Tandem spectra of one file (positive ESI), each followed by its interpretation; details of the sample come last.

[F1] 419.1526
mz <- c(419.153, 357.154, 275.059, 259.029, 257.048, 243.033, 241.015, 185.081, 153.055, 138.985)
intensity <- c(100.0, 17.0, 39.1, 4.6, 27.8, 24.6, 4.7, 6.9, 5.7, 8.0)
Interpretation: Unassigned. Elutes at 116 s.

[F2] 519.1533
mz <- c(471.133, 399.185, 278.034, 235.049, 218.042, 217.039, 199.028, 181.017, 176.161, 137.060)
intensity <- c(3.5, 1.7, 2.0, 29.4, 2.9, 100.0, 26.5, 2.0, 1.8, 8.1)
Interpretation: No annotation. Elutes at 111 s.

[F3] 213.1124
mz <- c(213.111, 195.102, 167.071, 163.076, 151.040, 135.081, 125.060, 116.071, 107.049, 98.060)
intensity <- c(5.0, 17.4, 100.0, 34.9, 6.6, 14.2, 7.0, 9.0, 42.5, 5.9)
ion <- c("C11H17O4+ (precursor)", "C11H15O3+ (H2O lost)", "C9H11O3+ (C2H6O lost)", "C10H11O2+ (CH6O2 lost)", "C8H7O3+ (C3H10O lost)", "C9H11O+ (C2H6O3 lost)", "C7H9O2+ (C4H8O2 lost)", NA, "C7H7O+", NA)
Interpretation: Ion formula C11H17O4+; adduct and structure open. Likely class: Phenols. Confidence 1.00. Elutes at 125 s.

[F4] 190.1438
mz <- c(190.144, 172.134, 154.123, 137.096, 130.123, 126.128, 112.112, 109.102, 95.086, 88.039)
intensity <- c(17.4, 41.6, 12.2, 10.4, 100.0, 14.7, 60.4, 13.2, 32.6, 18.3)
ion <- c("C9H20NO3+ (precursor)", "C9H18NO2+ (H2O lost)", "C9H16NO+ (2 H2O lost)", "C9H13O+ (2 H2O + NH3 lost)", "C7H16NO+ (C2H4O2 lost)", "C8H16N+ (CH2O2 + H2O lost)", "C7H14N+ (C2H6O3 lost)", "C8H13+ (CH7NO3 lost)", "C7H11+ (C2H9NO3 lost)", "C3H6NO2+")
Interpretation: C9H20NO3+; most likely C9H19NO3 as [M+H]+. No structure assigned. Likely class: Carboxylic acids and derivatives. Confidence 0.97. Elutes at 108 s.
Chance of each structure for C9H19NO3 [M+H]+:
- CCCCCC(O)C(N)CC(=O)O (in silico) 19%
- CCCCC(O)CC(N)CC(=O)O (in silico) 3%
- something else 78%

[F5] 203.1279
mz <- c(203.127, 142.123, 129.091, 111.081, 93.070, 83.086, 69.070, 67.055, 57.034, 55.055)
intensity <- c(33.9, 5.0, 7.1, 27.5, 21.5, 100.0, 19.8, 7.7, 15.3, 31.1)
ion <- c("C10H19O4+ (precursor)", NA, "C7H13O2+ (C3H6O2 lost)", "C7H11O+ (C3H8O3 lost)", "C7H9+", "C6H11+", "C5H9+", "C5H7+", "C3H5O+", "C4H7+")
Interpretation: Ion formula C10H19O4+; adduct and structure open. Confidence 1.00. Elutes at 129 s.
Chance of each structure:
- O=C(CCCCCCO)OCC(O)CO as [M+H-H2O]+ (in silico) 11%
- 2,3-dihydroxypropyl hept-4-enoate, CCC=CCCC(=O)OCC(O)CO as [M+H]+ 4%
- something else 85%

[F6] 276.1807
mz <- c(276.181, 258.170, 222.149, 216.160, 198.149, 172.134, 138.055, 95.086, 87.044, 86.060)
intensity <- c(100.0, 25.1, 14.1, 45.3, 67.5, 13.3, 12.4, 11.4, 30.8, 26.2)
ion <- c("C13H26NO5+ (precursor)", "C13H24NO4+ (H2O lost)", "C13H20NO2+ (3 H2O lost)", "C11H22NO3+ (C2H4O2 lost)", "C11H20NO2+ (C2H6O3 lost)", "C9H18NO2+", "C7H8NO2+", "C7H11+", "C4H7O2+", "C4H8NO+")
Interpretation: C13H26NO5+; most likely C13H25NO5 as [M+H]+. No structure assigned. Likely class: Carboxylic acids and derivatives. Confidence 0.97. Elutes at 145 s.
Chance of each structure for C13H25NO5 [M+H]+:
- CCCCCC(O)C(CC(=O)O)NCCCC(=O)O (in silico) 11%
- something else 89%

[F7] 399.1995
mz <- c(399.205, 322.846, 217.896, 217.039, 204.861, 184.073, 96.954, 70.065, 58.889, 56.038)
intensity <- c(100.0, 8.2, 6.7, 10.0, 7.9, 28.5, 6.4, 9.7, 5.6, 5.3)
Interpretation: No annotation. Elutes at 110 s.

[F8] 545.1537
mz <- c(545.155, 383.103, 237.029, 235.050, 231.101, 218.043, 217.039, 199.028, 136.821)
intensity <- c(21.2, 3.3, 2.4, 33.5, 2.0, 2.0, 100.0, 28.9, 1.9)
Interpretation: Unknown. Elutes at 114 s.

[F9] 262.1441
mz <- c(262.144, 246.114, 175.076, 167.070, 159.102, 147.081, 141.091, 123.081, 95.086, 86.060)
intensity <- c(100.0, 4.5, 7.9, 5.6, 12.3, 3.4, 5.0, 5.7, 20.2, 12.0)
ion <- c("C15H20NO3+ (precursor)", "C14H16NO3+ (CH4 lost)", "C11H11O2+ (C4H9NO lost)", "C9H11O3+ (C6H9N lost)", "C8H15O3+", "C10H11O+", "C8H13O2+", "C8H11O+", "C7H11+", "C4H8NO+")
Interpretation: Ion formula C15H20NO3+; adduct and structure open. Confidence 0.99. Elutes at 146 s.

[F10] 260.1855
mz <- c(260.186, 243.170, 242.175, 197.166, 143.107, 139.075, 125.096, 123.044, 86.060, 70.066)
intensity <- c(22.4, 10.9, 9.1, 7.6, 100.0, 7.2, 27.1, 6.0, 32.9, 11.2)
ion <- c("C13H26NO4+ (precursor)", NA, "C13H24NO3+ (H2O lost)", NA, "C8H15O2+", "C8H11O2+", "C8H13O+", "C7H7O2+", "C4H8NO+", "C4H8N+")
Interpretation: Ion formula C13H26NO4+; adduct and structure open. Confidence 0.99. Elutes at 106 s.

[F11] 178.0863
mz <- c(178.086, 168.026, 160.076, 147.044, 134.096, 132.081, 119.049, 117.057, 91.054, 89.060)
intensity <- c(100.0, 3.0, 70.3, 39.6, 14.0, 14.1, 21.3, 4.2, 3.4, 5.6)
ion <- c("C10H12NO2+ (precursor)", NA, "C10H10NO+ (H2O lost)", "C9H7O2+ (CH5N lost)", "C9H12N+ (CO2 lost)", "C9H10N+ (CH2O2 lost)", "C8H7O+ (C2H5NO lost)", NA, "C7H7+ (C3H5NO2 lost)", NA)
Interpretation: C10H12NO2+; most likely C10H11NO2 as [M+H]+. No structure assigned. Confidence 0.87. Elutes at 104 s.
Chance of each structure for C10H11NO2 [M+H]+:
- CN1CC23CC1C=CC2=CC(=O)O3 6%
- 3-(methylaminomethyl)-3H-2-benzofuran-1-one, CNCC1OC(=O)c2ccccc21 6%
- something else 88%

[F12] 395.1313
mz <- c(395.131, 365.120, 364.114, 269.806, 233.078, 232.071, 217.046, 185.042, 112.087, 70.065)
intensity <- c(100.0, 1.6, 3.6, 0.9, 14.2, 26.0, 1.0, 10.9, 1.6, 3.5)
ion <- c("C17H24NaO9+ (precursor)", NA, "C16H21NaO8+•", NA, "C11H14NaO4+", "C11H13NaO4+•", NA, "C6H10NaO5+", NA, NA)
Interpretation: Level 2: Syringin | C17H24O9 | [M+Na]+ | COc1cc(C=CCO)cc(OC)c1OC1OC(CO)C(O)C(O)C1O A positional isomer or stereoisomer could give the same spectrum. Belongs to Organic oxygen compounds / Organooxygen compounds. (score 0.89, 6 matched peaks). Elutes at 117 s.

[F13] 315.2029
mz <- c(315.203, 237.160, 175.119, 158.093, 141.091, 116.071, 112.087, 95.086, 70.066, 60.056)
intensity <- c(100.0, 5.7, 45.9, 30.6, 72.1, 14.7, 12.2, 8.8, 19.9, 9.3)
ion <- c("C14H27N4O4+ (precursor)", "C13H21N2O2+ (CH6N2O2 lost)", "C6H15N4O2+", "C6H12N3O2+", "C8H13O2+", "C5H10NO2+", "C5H10N3+", NA, "C4H8N+", NA)
Interpretation: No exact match. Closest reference: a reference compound, CCCC=CC(=O)NC(CCCNC(=N)N)C(=O)O ([M+H]+ 271.1765), shifted by +44.0262 (+C2H4O). That gives C14H26N4O4 ([M+H]+). The formula is firmer than the structure. Elutes at 139 s.

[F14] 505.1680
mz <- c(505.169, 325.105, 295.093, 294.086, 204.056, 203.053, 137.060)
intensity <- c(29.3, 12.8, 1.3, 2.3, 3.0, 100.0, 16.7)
ion <- c("C23H30NaO11+ (precursor)", "C17H18NaO5+", NA, NA, NA, "C6H12NaO6+", "C8H9O2+")
Interpretation: Putatively Hovetrichoside A (C23H30O11, [M+Na]+): COc1cc(C(CO)C(OC2OC(CO)C(O)C(O)C2O)c2ccc(O)c(OC)c2)ccc1O Isomers are not excluded. (Stilbenes). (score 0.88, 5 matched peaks). Elutes at 111 s.

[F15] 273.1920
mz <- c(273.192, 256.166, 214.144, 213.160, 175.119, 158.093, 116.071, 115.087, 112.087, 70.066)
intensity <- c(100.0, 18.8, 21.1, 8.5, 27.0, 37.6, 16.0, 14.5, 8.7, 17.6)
ion <- c("C12H25N4O3+ (precursor)", "C12H22N3O3+ (NH3 lost)", "C11H20NO3+ from *CCCC(NC(=O)CCCCC)C(=O)O", "C11H21N2O2+ (CH4N2O lost)", "C6H15N4O2+ from *NC(CCCN=C(N)N)C(=O)O", "C6H12N3O2+ from *C(CCCN=C(N)N)C(=O)O", "C5H10NO2+", "C5H11N2O+", "C5H10N3+", "C4H8N+")
Interpretation: Arg-C6:0, C12H24N4O3, [M+H]+, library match (level 2). SMILES CCCCCC(=O)NC(CCCN=C(N)N)C(=O)O. Elutes at 128 s.

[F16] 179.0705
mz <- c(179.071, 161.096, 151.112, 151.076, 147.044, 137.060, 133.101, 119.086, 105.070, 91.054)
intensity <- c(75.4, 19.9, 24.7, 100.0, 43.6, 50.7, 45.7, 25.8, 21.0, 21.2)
ion <- c("C10H11O3+ (precursor)", NA, NA, "C9H11O2+ (CO lost)", "C9H7O2+ (CH4O lost)", "C8H9O2+ (C2H2O lost)", NA, NA, "C8H9+ (C2H2O3 lost)", "C7H7+ (C3H4O3 lost)")
Interpretation: Ion formula C10H11O3+; adduct and structure open. Confidence 1.00. Elutes at 139 s.

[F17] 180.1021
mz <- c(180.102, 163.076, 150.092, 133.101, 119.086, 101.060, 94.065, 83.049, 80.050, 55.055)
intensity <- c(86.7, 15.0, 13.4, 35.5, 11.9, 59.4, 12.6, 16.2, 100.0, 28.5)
ion <- c("C10H14NO2+ (precursor)", "C10H11O2+ (NH3 lost)", "C9H12NO+ (CH2O lost)", NA, "C9H11+ (CH3NO2 lost)", "C5H9O2+ (C5H5N lost)", "C6H8N+ (C4H6O2 lost)", "C5H7O+ (C5H7NO lost)", "C5H6N+", "C4H7+")
Interpretation: Ion formula C10H14NO2+; adduct and structure open. Confidence 0.99. Elutes at 141 s.
Chance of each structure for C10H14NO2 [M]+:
- carboxybutylpyridinium, O=C(O)CCCC[n+]1ccccc1 23%
- something else 77%

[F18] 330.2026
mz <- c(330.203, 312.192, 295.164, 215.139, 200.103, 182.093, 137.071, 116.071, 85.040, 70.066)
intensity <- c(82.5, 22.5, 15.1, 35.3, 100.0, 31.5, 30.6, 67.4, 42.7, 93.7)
ion <- c("C15H28N3O5+ (precursor)", "C15H26N3O4+ (H2O lost)", NA, "C10H19N2O3+", "C8H14N3O3+", "C8H12N3O2+", "C7H9N2O+", "C5H10NO2+", "C3H5N2O+", "C4H8N+")
Interpretation: Ion formula C15H28N3O5+; adduct and structure open. Likely class: Carboxylic acids and derivatives. Confidence 0.98. Elutes at 136 s.

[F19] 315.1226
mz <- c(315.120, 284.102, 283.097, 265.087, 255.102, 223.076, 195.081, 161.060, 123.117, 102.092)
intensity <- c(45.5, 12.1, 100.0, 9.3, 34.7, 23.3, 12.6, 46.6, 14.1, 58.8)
ion <- c("C18H19O5+ (precursor)", NA, "C17H15O4+ (CH4O lost)", "C17H13O3+ (CH6O2 lost)", "C16H15O3+ (C2H4O2 lost)", "C15H11O2+ (C3H8O3 lost)", "C14H11O+", "C10H9O2+", NA, NA)
Interpretation: Ion formula C18H19O5+; adduct and structure open. Confidence 0.99. Elutes at 127 s.

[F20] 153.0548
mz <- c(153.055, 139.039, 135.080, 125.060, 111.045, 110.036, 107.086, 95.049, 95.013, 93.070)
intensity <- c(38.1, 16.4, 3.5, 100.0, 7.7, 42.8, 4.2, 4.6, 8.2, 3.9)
ion <- c("C8H9O3+ (precursor)", "C7H7O3+ (CH2 lost)", NA, "C7H9O2+ (CO lost)", "C6H7O2+ (C2H2O lost)", "C6H6O2+•", NA, "C6H7O+ (C2H2O2 lost)", "C5H3O2+ (C3H6O lost)", NA)
Interpretation: Ion formula C8H9O3+; adduct and structure open. Confidence 1.00. Elutes at 113 s.

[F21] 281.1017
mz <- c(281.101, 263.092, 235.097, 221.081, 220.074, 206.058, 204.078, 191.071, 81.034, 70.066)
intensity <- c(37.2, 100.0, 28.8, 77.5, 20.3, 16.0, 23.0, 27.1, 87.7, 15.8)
ion <- c("C14H17O6+ (precursor)", "C14H15O5+ (H2O lost)", "C13H15O4+ (CH2O2 lost)", "C12H13O4+ (C2H4O2 lost)", "C12H12O4+•", "C11H10O4+•", "C12H12O3+•", "C11H11O3+ (C3H6O3 lost)", "C5H5O+", NA)
Interpretation: Level 4: C14H16O6 | [M+H]+. Elutes at 128 s.

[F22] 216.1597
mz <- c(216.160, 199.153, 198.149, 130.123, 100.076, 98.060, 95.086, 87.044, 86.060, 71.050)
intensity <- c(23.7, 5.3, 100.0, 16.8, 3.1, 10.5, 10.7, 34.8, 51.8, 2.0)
ion <- c("C11H22NO3+ (precursor)", NA, "C11H20NO2+ (H2O lost)", "C7H16NO+ (C4H6O2 lost)", NA, "C5H8NO+", "C7H11+", "C4H7O2+", "C4H8NO+", NA)
Interpretation: C11H22NO3+; most likely C11H21NO3 as [M+H]+. No structure assigned. Likely class: Carboxylic acids and derivatives. Confidence 0.93. Elutes at 131 s.

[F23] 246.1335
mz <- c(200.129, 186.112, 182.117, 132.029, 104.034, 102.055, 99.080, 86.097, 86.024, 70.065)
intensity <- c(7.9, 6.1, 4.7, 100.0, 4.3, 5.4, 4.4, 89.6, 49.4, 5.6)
ion <- c(NA, "C9H16NO3+ (C2H4O2 lost)", NA, "C4H6NO4+", "C3H6NO3+", "C4H8NO2+", "C6H11O+", "C5H12N+", "C3H4NO2+", "C4H8N+")
Interpretation: C11H20NO5+; most likely C11H19NO5 as [M+H]+. No structure assigned. Likely class: Carboxylic acids and derivatives. Confidence 0.97. Elutes at 104 s.
Chance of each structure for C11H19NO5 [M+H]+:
- CCCCCC(=O)CC(NCC(=O)O)C(=O)O (in silico) 20%
- something else 80%

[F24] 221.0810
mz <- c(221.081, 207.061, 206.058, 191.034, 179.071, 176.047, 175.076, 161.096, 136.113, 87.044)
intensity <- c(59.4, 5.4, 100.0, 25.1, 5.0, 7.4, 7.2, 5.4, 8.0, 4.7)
ion <- c("C12H13O4+ (precursor)", NA, "C11H10O4+•", "C10H7O4+ (C2H6 lost)", "C10H11O3+ (C2H2O lost)", NA, "C11H11O2+ (CH2O2 lost)", NA, NA, "C4H7O2+")
Interpretation: Ion formula C12H13O4+; adduct and structure open. Confidence 1.00. Elutes at 131 s.

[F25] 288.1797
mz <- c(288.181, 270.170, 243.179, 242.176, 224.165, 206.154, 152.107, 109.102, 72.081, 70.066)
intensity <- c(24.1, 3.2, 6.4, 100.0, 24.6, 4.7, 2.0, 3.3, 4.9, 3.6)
ion <- c("C14H26NO5+ (precursor)", NA, NA, "C13H24NO3+ (CH2O2 lost)", "C13H22NO2+ (CH2O2 + H2O lost)", "C13H20NO+ (CH6O4 lost)", NA, NA, "C4H10N+", NA)
Interpretation: C14H26NO5+; most likely C14H25NO5 as [M+H]+. No structure assigned. Confidence 0.98. Elutes at 133 s.

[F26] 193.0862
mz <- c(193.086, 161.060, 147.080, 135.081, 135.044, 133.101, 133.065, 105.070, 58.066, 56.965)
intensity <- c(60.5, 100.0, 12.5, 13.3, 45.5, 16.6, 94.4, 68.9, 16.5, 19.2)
ion <- c("C11H13O3+ (precursor)", "C10H9O2+ (CH4O lost)", "C10H11O+ (CH2O2 lost)", "C9H11O+ (C2H2O2 lost)", "C8H7O2+ (C3H6O lost)", NA, "C9H9O+ (C2H4O2 lost)", "C8H9+ (C3H4O3 lost)", NA, NA)
Interpretation: Ion formula C11H13O3+; adduct and structure open. Confidence 1.00. Elutes at 124 s.

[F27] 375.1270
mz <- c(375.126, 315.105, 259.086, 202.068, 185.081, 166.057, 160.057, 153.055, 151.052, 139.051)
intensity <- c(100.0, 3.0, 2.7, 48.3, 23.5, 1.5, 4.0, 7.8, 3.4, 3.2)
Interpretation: Unknown. Elutes at 118 s.

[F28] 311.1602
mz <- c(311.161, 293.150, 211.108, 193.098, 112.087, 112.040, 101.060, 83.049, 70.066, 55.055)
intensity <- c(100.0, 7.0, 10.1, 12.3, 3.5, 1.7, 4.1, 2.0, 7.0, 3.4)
ion <- c("C15H23N2O5+ (precursor)", "C15H21N2O4+ (H2O lost)", "C10H15N2O3+", "C10H13N2O2+", NA, "C5H6NO2+", "C5H9O2+", "C5H7O+", "C4H8N+", "C4H7+")
Interpretation: Best ion formula, uncertain: C15H23N2O5+. Confidence 0.68. Elutes at 139 s.
Chance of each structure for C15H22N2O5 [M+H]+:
- 5-[[3-(4-carboxybutoxy)-2-pyridinyl]amino]pentanoic acid, O=C(O)CCCCNc1ncccc1OCCCCC(=O)O 31%
- O=C(O)CCCCN(CCCCC(=O)O)c1ncccc1O (in silico) 3%
- something else 66%

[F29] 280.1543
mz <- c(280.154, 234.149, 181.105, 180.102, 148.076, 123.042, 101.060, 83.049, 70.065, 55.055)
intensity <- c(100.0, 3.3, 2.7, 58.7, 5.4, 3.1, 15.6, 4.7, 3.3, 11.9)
ion <- c("C15H22NO4+ (precursor)", "C14H20NO2+ (CH2O2 lost)", NA, "C10H14NO2+", "C9H10NO+", NA, "C5H9O2+", "C5H7O+", "C4H8N+", "C4H7+")
Interpretation: Best ion formula, uncertain: C15H22NO4+. Confidence 0.74. Elutes at 135 s.

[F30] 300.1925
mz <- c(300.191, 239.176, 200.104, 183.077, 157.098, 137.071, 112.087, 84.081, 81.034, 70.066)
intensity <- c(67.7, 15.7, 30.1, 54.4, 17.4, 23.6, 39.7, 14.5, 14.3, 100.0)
ion <- c("C14H26N3O4+ (precursor)", "C13H23N2O2+ (CH3NO2 lost)", "C8H14N3O3+", "C8H11N2O3+", "C7H13N2O2+", "C7H9N2O+", "C5H10N3+", "C5H10N+", "C5H5O+", "C4H8N+")
Interpretation: Ion formula C14H26N3O4+; adduct and structure open. Confidence 0.96. Elutes at 140 s.

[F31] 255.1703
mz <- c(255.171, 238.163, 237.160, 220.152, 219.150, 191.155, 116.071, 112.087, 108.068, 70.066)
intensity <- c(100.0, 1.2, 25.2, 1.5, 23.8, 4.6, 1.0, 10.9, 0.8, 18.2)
ion <- c("C13H23N2O3+ (precursor)", NA, "C13H21N2O2+ (H2O lost)", NA, "C13H19N2O+ (2 H2O lost)", "C12H19N2+ (CH2O2 + H2O lost)", "C5H10NO2+", NA, NA, "C4H8N+")
Interpretation: Ion formula C13H23N2O3+; adduct and structure open. Confidence 0.96. Elutes at 133 s.

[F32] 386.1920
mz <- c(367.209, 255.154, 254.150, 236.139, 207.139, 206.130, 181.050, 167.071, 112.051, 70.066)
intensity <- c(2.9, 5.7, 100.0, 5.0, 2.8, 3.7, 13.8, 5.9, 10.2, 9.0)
ion <- c(NA, NA, "C12H20N3O3+", "C12H18N3O2+", NA, NA, "C9H9O4+", "C9H11O3+", "C4H6N3O+", "C4H8N+")
Interpretation: C17H28N3O7+; most likely C17H27N3O7 as [M+H]+. No structure assigned. Likely class: Pyrimidine nucleosides. Confidence 0.96. Elutes at 144 s.

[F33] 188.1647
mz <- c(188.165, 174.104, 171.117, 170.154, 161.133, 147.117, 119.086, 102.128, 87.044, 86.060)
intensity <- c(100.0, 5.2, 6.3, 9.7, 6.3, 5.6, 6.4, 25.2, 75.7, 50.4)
ion <- c("C10H22NO2+ (precursor)", NA, NA, "C10H20NO+ (H2O lost)", NA, NA, NA, "C6H16N+ (C4H6O2 lost)", "C4H7O2+", "C4H8NO+")
Interpretation: C10H22NO2+; most likely C10H21NO2 as [M+H]+. No structure assigned. Likely class: Carboxylic acids and derivatives. Confidence 0.97. Elutes at 142 s.
Chance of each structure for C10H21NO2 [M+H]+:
- 4-(hexylamino)butanoic acid, CCCCCCNCCCC(=O)O 47%
- something else 53%

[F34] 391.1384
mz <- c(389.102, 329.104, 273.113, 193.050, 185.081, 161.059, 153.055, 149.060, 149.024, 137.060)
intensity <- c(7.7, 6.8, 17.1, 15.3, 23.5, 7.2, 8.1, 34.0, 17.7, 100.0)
ion <- c(NA, "C18H17O6+ (C2H6O2 lost)", "C16H17O4+", "C10H9O4+", "C9H13O4+", "C10H9O2+", "C8H9O3+", "C9H9O2+", "C8H5O3+", "C8H9O2+")
Interpretation: Best ion formula, uncertain: C20H23O8+. Confidence 0.83. Elutes at 116 s.

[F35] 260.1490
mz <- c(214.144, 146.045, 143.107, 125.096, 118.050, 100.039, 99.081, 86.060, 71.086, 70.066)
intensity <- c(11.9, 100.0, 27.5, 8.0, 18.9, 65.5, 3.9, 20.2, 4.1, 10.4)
ion <- c("C11H20NO3+ (CH2O2 lost)", "C5H8NO4+", "C8H15O2+", "C8H13O+", "C4H8NO3+", "C4H6NO2+", NA, "C4H8NO+", "C5H11+", "C4H8N+")
Interpretation: C12H22NO5+; most likely C12H21NO5 as [M+H]+. No structure assigned. Likely class: Carboxylic acids and derivatives. Confidence 0.93. Elutes at 112 s.

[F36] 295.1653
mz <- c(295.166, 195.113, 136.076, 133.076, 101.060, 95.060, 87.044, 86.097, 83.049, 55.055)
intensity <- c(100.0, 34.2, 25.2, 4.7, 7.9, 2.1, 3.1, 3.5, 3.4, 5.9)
ion <- c("C15H23N2O4+ (precursor)", "C10H15N2O2+", "C8H10NO+", "C8H9N2+", "C5H9O2+", "C5H7N2+", "C4H7O2+", "C5H12N+", "C5H7O+", "C4H7+")
Interpretation: Ion formula C15H23N2O4+; adduct and structure open. Confidence 1.00. Elutes at 121 s.

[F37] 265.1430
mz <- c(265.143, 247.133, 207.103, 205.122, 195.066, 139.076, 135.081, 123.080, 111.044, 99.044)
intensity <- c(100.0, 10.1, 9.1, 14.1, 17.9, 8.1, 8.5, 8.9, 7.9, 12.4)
ion <- c("C15H21O4+ (precursor)", "C15H19O3+ (H2O lost)", "C12H15O3+ (C3H6O lost)", "C13H17O2+ (C2H4O2 lost)", "C10H11O4+ (C5H10 lost)", "C8H11O2+", "C9H11O+", "C8H11O+", "C6H7O2+", "C5H7O2+")
Interpretation: Precursor ion composition C15H21O4+; no structure assigned. Elutes at 135 s.

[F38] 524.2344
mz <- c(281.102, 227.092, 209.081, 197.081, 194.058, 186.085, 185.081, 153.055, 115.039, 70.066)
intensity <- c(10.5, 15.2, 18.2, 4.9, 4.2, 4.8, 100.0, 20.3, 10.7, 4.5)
ion <- c("C14H17O6+", "C11H15O5+", "C11H13O4+", "C10H13O4+", NA, NA, "C9H13O4+", "C8H9O3+", "C5H7O3+", NA)
Interpretation: C22H38NO13+; most likely C22H34O13 as [M+NH4]+. No structure assigned. Confidence 0.99. Elutes at 130 s.

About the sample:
Sample origin: Homo sapiens
Mass spectrometer: Q Exactive
Preparation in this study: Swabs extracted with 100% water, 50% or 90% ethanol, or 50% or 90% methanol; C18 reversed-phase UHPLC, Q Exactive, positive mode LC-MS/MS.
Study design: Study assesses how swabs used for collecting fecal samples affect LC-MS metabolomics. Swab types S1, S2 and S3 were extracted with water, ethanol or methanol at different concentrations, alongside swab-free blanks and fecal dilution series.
Sample metadata: material: feces; swab type: S3; extract: 50% methanol; method: C18 RP-UHPLC Q Exactive positive
Dataset: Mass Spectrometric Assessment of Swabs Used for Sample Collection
